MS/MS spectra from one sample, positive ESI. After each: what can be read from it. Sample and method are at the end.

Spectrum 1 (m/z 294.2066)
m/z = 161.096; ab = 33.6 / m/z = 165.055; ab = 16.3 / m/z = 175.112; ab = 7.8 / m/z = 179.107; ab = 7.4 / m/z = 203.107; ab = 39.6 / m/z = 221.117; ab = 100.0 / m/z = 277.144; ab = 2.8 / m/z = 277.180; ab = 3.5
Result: The ion is C17H28NO3+. Class: Benzene and substituted derivatives. RT = 13.5 min.
Annotated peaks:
  m/z 161.096 C11H13O+ (loss of C6H15NO2)
  m/z 165.055 C9H9O3+ (loss of C8H19N)
  m/z 175.112 C12H15O+ (loss of C5H13NO2)
  m/z 179.107 C11H15O2+ (loss of C6H13NO)
  m/z 221.117 C13H17O3+ (loss of C4H11N)

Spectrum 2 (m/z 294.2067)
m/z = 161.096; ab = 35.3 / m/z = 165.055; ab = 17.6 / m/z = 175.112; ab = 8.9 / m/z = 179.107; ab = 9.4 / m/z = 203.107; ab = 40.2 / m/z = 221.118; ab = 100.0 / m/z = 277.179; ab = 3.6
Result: The ion is C17H28NO3+. Class: Benzene and substituted derivatives. RT = 13.2 min.
Annotated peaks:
  m/z 161.096 C11H13O+ (loss of C6H15NO2)
  m/z 165.055 C9H9O3+ (loss of C8H19N)
  m/z 175.112 C12H15O+ (loss of C5H13NO2)
  m/z 179.107 C11H15O2+ (loss of C6H13NO)
  m/z 221.118 C13H17O3+ (loss of C4H11N)

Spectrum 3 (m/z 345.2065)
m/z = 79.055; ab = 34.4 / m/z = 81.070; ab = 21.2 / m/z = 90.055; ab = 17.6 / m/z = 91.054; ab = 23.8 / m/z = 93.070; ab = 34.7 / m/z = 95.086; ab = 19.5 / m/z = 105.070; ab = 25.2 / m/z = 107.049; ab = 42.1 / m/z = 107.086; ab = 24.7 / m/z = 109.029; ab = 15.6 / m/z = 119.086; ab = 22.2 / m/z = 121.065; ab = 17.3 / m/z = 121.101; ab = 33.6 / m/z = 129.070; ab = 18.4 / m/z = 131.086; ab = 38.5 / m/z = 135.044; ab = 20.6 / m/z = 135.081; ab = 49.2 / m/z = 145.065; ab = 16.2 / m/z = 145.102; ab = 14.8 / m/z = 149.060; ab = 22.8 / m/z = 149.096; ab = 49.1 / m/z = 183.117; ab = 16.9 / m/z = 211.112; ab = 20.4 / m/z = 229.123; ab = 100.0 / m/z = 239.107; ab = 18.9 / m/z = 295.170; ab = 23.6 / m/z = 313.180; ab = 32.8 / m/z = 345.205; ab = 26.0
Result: The ion is C21H29O4+. RT = 10.7 min.
Annotated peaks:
  m/z 79.055 C6H7+
  m/z 81.070 C6H9+
  m/z 91.054 C7H7+
  m/z 93.070 C7H9+
  m/z 95.086 C7H11+
  m/z 105.070 C8H9+
  m/z 107.049 C7H7O+
  m/z 107.086 C8H11+
  m/z 109.029 C6H5O2+
  m/z 119.086 C9H11+
  m/z 121.065 C8H9O+
  m/z 121.101 C9H13+
  m/z 129.070 C10H9+
  m/z 131.086 C10H11+
  m/z 135.044 C8H7O2+
  m/z 135.081 C9H11O+
  m/z 145.065 C10H9O+
  m/z 145.102 C11H13+
  m/z 149.060 C9H9O2+ (loss of C12H20O2)
  m/z 149.096 C10H13O+ (loss of C11H16O3)
  m/z 183.117 C14H15+ (loss of C7H14O4)
  m/z 211.112 C15H15O+ (loss of C6H14O3)
  m/z 229.123 C15H17O2+ (loss of C6H12O2)
  m/z 295.170 C20H23O2+ (loss of CH6O2)
  m/z 313.180 C20H25O3+ (loss of CH4O)
  m/z 345.205 C21H29O4+ (precursor)

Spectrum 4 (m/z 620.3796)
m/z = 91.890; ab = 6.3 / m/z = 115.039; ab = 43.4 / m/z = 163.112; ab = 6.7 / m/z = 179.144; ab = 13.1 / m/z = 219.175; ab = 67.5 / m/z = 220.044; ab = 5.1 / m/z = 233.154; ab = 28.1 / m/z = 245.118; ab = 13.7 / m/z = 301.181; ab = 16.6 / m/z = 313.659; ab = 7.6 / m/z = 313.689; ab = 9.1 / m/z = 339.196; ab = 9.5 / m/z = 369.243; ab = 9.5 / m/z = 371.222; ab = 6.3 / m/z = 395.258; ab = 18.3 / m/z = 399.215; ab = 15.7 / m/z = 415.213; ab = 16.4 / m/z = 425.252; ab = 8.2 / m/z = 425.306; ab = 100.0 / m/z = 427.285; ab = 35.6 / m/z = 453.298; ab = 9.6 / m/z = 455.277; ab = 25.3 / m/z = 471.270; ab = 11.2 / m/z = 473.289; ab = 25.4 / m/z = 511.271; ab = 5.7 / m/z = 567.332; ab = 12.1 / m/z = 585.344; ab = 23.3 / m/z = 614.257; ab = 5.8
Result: C34H54NO9+; most likely C34H50O9 as [M+NH4]+. No structure assigned. RT = 11.0 min.
Annotated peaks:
  m/z 115.039 C5H7O3+
  m/z 163.112 C11H15O+
  m/z 179.144 C12H19O+
  m/z 219.175 C15H23O+
  m/z 233.154 C15H21O2+
  m/z 245.118 C15H17O3+
  m/z 301.181 C19H25O3+
  m/z 339.196 C22H27O3+
  m/z 369.243 C24H33O3+
  m/z 371.222 C23H31O4+
  m/z 395.258 C26H35O3+
  m/z 415.213 C24H31O6+
  m/z 425.306 C28H41O3+ (loss of C6H13NO6)
  m/z 427.285 C27H39O4+ (loss of C7H15NO5)
  m/z 567.332 C34H47O7+ (loss of 2 H2O + NH3)
  m/z 585.344 C34H49O8+ (loss of H2O + NH3)

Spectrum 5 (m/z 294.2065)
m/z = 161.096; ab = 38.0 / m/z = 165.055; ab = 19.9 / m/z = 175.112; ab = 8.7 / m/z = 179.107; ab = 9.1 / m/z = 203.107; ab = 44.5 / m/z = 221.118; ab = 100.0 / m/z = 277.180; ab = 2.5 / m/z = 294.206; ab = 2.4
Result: The ion is C17H28NO3+. Class: Benzene and substituted derivatives. RT = 13.6 min.
Annotated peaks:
  m/z 161.096 C11H13O+ (loss of C6H15NO2)
  m/z 165.055 C9H9O3+ (loss of C8H19N)
  m/z 175.112 C12H15O+ (loss of C5H13NO2)
  m/z 179.107 C11H15O2+ (loss of C6H13NO)
  m/z 221.118 C13H17O3+ (loss of C4H11N)
  m/z 294.206 C17H28NO3+ (precursor)

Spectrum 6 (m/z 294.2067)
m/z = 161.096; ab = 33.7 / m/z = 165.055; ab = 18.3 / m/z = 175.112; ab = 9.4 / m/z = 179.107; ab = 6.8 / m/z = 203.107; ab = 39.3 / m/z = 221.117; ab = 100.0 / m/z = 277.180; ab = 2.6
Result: The ion is C17H28NO3+. Class: Benzene and substituted derivatives. RT = 13.3 min.
Annotated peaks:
  m/z 161.096 C11H13O+ (loss of C6H15NO2)
  m/z 165.055 C9H9O3+ (loss of C8H19N)
  m/z 175.112 C12H15O+ (loss of C5H13NO2)
  m/z 179.107 C11H15O2+ (loss of C6H13NO)
  m/z 221.117 C13H17O3+ (loss of C4H11N)

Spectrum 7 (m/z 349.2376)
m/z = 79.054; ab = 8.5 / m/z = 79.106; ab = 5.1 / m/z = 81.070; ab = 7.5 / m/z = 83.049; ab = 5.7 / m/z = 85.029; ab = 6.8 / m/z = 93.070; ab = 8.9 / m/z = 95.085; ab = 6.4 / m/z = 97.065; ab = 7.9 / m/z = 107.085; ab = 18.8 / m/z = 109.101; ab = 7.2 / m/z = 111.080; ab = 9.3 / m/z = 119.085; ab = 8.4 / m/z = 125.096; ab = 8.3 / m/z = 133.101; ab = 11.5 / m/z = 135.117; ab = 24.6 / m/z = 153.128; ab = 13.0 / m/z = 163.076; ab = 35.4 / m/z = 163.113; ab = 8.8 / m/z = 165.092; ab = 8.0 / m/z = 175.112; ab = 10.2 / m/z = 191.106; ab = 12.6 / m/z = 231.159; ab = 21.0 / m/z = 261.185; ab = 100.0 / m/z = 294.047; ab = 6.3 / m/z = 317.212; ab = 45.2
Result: C21H33O4+; most likely C21H32O4 as [M+H]+. No structure assigned. RT = 10.9 min.
Annotated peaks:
  m/z 79.054 C6H7+
  m/z 81.070 C6H9+
  m/z 83.049 C5H7O+
  m/z 85.029 C4H5O2+
  m/z 93.070 C7H9+
  m/z 95.085 C7H11+
  m/z 97.065 C6H9O+
  m/z 107.085 C8H11+
  m/z 109.101 C8H13+
  m/z 111.080 C7H11O+
  m/z 119.085 C9H11+
  m/z 125.096 C8H13O+
  m/z 133.101 C10H13+
  m/z 135.117 C10H15+
  m/z 153.128 C10H17O+ (loss of C11H16O3)
  m/z 163.076 C10H11O2+ (loss of C11H22O2)
  m/z 163.113 C11H15O+ (loss of C10H18O3)
  m/z 165.092 C10H13O2+ (loss of C11H20O2)
  m/z 175.112 C12H15O+ (loss of C9H18O3)
  m/z 191.106 C12H15O2+ (loss of C9H18O2)
  m/z 231.159 C12H23O4+ (loss of C9H10)
  m/z 261.185 C17H25O2+ (loss of C4H8O2)
  m/z 317.212 C20H29O3+ (loss of CH4O)

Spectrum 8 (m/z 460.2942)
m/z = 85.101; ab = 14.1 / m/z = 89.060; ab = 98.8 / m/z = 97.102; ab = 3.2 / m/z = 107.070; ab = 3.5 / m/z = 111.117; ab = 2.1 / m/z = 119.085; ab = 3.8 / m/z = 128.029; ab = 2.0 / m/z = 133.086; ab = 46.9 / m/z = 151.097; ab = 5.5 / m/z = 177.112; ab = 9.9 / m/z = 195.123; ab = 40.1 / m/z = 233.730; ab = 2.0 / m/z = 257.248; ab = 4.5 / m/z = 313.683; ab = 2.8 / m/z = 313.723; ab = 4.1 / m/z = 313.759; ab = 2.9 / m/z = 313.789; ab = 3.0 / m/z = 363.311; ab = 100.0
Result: C20H46NO8S+; most likely C20H42O8S as [M+NH4]+. No structure assigned. Class: Organic sulfuric acids and derivatives. RT = 11.8 min.
Annotated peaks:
  m/z 85.101 C6H13+
  m/z 89.060 C4H9O2+
  m/z 133.086 C6H13O3+
  m/z 151.097 C6H15O4+
  m/z 177.112 C8H17O4+
  m/z 195.123 C8H19O5+
  m/z 257.248 C16H33O2+
  m/z 363.311 C20H43O5+ (loss of H3NO3S)
Chance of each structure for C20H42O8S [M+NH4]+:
  CCCCCCCCCCCCOCCOCCOCCOCCOS(=O)(=O)O: 0.30
  something else: 0.70

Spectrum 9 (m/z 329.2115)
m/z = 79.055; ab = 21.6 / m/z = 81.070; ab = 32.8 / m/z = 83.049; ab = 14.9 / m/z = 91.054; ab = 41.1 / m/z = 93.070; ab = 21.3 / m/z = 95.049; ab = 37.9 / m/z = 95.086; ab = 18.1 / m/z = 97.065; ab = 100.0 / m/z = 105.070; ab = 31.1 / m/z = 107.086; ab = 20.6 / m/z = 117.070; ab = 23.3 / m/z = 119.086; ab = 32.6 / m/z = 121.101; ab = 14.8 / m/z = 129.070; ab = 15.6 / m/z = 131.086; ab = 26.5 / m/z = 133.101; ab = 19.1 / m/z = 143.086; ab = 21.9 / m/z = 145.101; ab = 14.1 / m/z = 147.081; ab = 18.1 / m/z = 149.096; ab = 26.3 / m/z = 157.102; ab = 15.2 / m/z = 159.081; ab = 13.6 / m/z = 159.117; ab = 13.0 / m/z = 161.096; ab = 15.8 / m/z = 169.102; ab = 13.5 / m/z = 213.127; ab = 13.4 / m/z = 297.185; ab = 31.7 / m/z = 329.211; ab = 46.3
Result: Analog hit: 4-Androsten-11beta-ol-3,17-dione | CC12CC(O)C3C(CC=C4CC(=O)CCC43C)C1CCC2=O | [M+H]+ | delta +26.0157 | +C2H2. (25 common, 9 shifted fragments) Ion C21H29O3+, neutral C21H28O3. Suggests C2H2 more (two carbons and a double bond). Treat the relationship as a lead only. RT = 10.6 min.
Annotated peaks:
  m/z 79.055 C6H7+
  m/z 81.070 C6H9+
  m/z 83.049 C5H7O+
  m/z 91.054 C7H7+
  m/z 93.070 C7H9+
  m/z 95.049 C6H7O+
  m/z 95.086 C7H11+
  m/z 97.065 C6H9O+
  m/z 105.070 C8H9+
  m/z 107.086 C8H11+
  m/z 117.070 C9H9+
  m/z 119.086 C9H11+
  m/z 121.101 C9H13+
  m/z 129.070 C10H9+
  m/z 131.086 C10H11+ (loss of C11H18O3)
  m/z 133.101 C10H13+ (loss of C11H16O3)
  m/z 143.086 C11H11+ (loss of C10H18O3)
  m/z 145.101 C11H13+ (loss of C10H16O3)
  m/z 147.081 C10H11O+ (loss of C11H18O2)
  m/z 149.096 C10H13O+ (loss of C11H16O2)
  m/z 157.102 C12H13+ (loss of C9H16O3)
  m/z 159.081 C11H11O+ (loss of C10H18O2)
  m/z 159.117 C12H15+ (loss of C9H14O3)
  m/z 161.096 C11H13O+ (loss of C10H16O2)
  m/z 169.102 C13H13+ (loss of C8H16O3)
  m/z 329.211 C21H29O3+ (precursor)

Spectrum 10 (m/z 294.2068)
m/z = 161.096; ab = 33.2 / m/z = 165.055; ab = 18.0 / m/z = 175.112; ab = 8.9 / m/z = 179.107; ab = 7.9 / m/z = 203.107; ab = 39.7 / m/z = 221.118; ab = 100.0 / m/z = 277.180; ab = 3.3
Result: The ion is C17H28NO3+. Class: Benzene and substituted derivatives. RT = 13.1 min.
Annotated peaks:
  m/z 161.096 C11H13O+ (loss of C6H15NO2)
  m/z 165.055 C9H9O3+ (loss of C8H19N)
  m/z 175.112 C12H15O+ (loss of C5H13NO2)
  m/z 179.107 C11H15O2+ (loss of C6H13NO)
  m/z 221.118 C13H17O3+ (loss of C4H11N)

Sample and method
Source given for the study: Ocean Environmental Samples
Instrument: Q Exactive
Study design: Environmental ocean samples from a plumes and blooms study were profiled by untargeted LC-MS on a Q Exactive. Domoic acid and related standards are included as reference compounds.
Method: Q Exactive LC-MS
Dataset: 220420 PlumesBlooms EnvMetabOrbi
